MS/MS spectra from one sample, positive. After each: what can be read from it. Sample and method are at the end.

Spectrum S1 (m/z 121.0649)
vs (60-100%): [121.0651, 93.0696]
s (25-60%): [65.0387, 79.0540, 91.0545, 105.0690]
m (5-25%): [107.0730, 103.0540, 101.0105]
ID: The ion is C8H9O+. Class: Benzene and substituted derivatives. RT = 4 s Collision energy 40.
Fragment ions: 65.0387 C5H5+ loss of C3H4O; 79.0540 C6H7+ loss of C2H2O; 91.0545 C7H7+ loss of CH2O; 93.0696 C7H9+ loss of CO; 103.0540 C8H7+ loss of H2O; 121.0651 C8H9O+ (precursor)

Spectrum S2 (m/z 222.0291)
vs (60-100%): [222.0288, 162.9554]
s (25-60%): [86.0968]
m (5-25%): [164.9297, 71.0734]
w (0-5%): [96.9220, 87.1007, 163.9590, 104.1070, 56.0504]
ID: Best structure, with high confidence: Phosphocholine, C[N+](C)(C)CCOP(=O)([O-])O (C5H14NO4P, [M+K]+). RT = 27 s Collision energy 40.
Structure candidates for C5H14NO4P [M+K]+, most likely first: Phosphocholine, C[N+](C)(C)CCOP(=O)([O-])O 0.91; not listed 0.09
Fragment ions: 86.0968 C5H12N+; 162.9554 C2H5KO4P+ loss of C3H9N; 222.0288 C5H14KNO4P+ (precursor)

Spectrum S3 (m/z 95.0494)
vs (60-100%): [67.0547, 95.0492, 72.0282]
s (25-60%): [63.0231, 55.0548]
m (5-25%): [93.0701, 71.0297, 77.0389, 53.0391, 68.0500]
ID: The ion is C6H7O+. May be an in-source fragment. RT = 21 s Collision energy 40.
Fragment ions: 53.0391 C4H5+ loss of C2H2O; 63.0231 C5H3+ loss of CH4O; 67.0547 C5H7+ loss of CO; 77.0389 C6H5+ loss of H2O; 95.0492 C6H7O+ (precursor)

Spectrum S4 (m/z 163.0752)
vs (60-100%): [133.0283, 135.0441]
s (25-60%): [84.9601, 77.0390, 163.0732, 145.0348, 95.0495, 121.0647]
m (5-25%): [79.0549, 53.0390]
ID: The ion is C10H11O2+. RT = 11 s Collision energy 40.
Structure candidates for C10H12O3 [M+H-H2O]+, most likely first: Ethyl 4-methoxybenzoate, CCOC(=O)c1ccc(OC)cc1 0.20; not listed 0.80
Fragment ions: 53.0390 C4H5+; 77.0390 C6H5+ loss of C4H6O2; 79.0549 C6H7+ loss of C4H4O2; 95.0495 C6H7O+ loss of C4H4O; 121.0647 C8H9O+ loss of C2H2O; 133.0283 C8H5O2+ loss of C2H6; 135.0441 C8H7O2+ loss of C2H4

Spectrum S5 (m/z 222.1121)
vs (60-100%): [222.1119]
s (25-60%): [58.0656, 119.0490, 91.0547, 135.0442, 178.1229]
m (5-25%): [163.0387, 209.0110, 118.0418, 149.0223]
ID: The ion is C12H16NO3+. RT = 11 s Collision energy 40.
Structure candidates for C12H16NO3 [M]+, most likely first: C[N+](C)(C)CC(=O)c1ccc(C(=O)O)cc1 (in silico) 0.14; C[N+](C)(C)C(C(=O)O)C(=O)c1ccccc1 (in silico) 0.03; not listed 0.83
Fragment ions: 58.0656 C3H8N+; 91.0547 C7H7+; 118.0418 C8H6O+•; 119.0490 C8H7O+; 135.0442 C8H7O2+ loss of C4H9NO; 163.0387 C9H7O3+ loss of C3H9N; 178.1229 C11H16NO+ loss of CO2; 222.1119 C12H16NO3+ (precursor)

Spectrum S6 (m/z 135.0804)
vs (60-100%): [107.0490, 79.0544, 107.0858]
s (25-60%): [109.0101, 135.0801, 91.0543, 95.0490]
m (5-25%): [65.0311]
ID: The ion is C9H11O+. RT = 18 s Collision energy 40.
Fragment ions: 79.0544 C6H7+ loss of C3H4O; 91.0543 C7H7+ loss of C2H4O; 95.0490 C6H7O+ loss of C3H4; 107.0490 C7H7O+ loss of C2H4; 107.0858 C8H11+ loss of CO; 135.0801 C9H11O+ (precursor)

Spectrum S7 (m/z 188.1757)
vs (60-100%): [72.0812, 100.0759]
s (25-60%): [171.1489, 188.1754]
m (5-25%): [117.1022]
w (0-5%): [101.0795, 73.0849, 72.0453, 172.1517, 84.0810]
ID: N1-Acetylspermidine, C9H21N3O, [M+H]+, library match (level 2). SMILES CC(=O)NCCCNCCCCN A positional isomer or stereoisomer could give the same spectrum. Class: Organic acids and derivatives / Carboximidic acids and derivatives. RT = 27 s Collision energy 40.
Fragment ions: 72.0453 C3H6NO+; 72.0812 C4H10N+ (*CCCCN); 84.0810 C5H10N+; 100.0759 C5H10NO+ (*CCCNC(C)=O); 117.1022 C5H13N2O+ (*NCCCNC(C)=O); 171.1489 C9H19N2O+ loss of NH3; 188.1754 C9H22N3O+ (precursor)

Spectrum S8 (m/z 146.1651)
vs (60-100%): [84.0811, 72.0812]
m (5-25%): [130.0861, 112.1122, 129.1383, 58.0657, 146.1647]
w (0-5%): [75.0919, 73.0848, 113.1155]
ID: [M+H]+, C7H19N3, NCCCCNCCCN, spermidine [level 2] Isomers are not excluded. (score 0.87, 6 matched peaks). RT = 25 s Collision energy 40.
Fragment ions: 58.0657 C3H8N+ loss of C4H12N2; 72.0812 C4H10N+ (*CCCCN); 75.0919 C3H11N2+ loss of C4H9N; 129.1383 C7H17N2+ loss of NH3; 146.1647 C7H20N3+ (precursor)

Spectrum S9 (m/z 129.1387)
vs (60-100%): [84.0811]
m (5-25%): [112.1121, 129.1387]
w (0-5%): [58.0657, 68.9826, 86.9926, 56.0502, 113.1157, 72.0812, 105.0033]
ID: The ion is C7H17N2+. Class: Organonitrogen compounds. RT = 25 s Collision energy 40.
Structure candidates for C7H16N2 [M+H]+, most likely first: 3-pyrrolidin-1-ylpropan-1-amine, NCCCN1CCCC1 0.21; not listed 0.79
Fragment ions: 84.0811 C5H10N+ loss of C2H7N; 112.1121 C7H14N+ loss of NH3; 129.1387 C7H17N2+ (precursor)

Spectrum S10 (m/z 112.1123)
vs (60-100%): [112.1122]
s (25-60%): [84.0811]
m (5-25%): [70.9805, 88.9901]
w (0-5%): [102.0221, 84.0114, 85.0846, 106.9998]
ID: The ion is C7H14N+. May be an in-source fragment. RT = 26 s Collision energy 40.
Fragment ions: 84.0811 C5H10N+ loss of C2H4; 112.1122 C7H14N+ (precursor)

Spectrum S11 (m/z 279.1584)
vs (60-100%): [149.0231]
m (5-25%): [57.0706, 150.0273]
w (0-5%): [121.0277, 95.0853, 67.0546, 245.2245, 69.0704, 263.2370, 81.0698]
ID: Putatively Dibutyl phthalate (C16H22O4, [M+H]+): C(C)CCOC(=O)c1ccccc1C(=O)OCCCC Could also be Diisobutyl phthalate (CC(C)COC(=O)c1ccccc1C(=O)OCC(C)C). (Benzene and substituted derivatives). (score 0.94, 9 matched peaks). RT = 3 s Collision energy 40.
Fragment ions: 57.0706 C4H9+; 67.0546 C5H7+; 69.0704 C5H9+; 81.0698 C6H9+; 95.0853 C7H11+; 121.0277 C7H5O2+; 149.0231 C8H5O3+

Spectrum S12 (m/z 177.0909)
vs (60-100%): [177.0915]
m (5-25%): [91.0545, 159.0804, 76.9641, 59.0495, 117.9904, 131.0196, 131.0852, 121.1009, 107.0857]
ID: The ion is C11H13O2+. RT = 15 s Collision energy 40.
Structure candidates for C11H12O2 [M+H]+, most likely first: Allyl phenylacetate, C=CCOC(=O)Cc1ccccc1 0.21; not listed 0.79
Fragment ions: 59.0495 C3H7O+; 91.0545 C7H7+ loss of C4H6O2; 107.0857 C8H11+ loss of C3H2O2; 121.1009 C9H13+ loss of C2O2; 131.0852 C10H11+ loss of CH2O2; 159.0804 C11H11O+ loss of H2O; 177.0915 C11H13O2+ (precursor)

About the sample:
Organism: Homo sapiens
Mass spectrometer: Thermo Orbitrap Exploris 120
Preparation in this study: 10 uL whole blood extracted with 90 uL cold 5:3:2 methanol:acetonitrile:water, vortexed, centrifuged; positive mode dried and resuspended in 0.1% formic acid. C18 reversed phase LC, Orbitrap full MS 65-975 m/z, 120,000 resolution.
Run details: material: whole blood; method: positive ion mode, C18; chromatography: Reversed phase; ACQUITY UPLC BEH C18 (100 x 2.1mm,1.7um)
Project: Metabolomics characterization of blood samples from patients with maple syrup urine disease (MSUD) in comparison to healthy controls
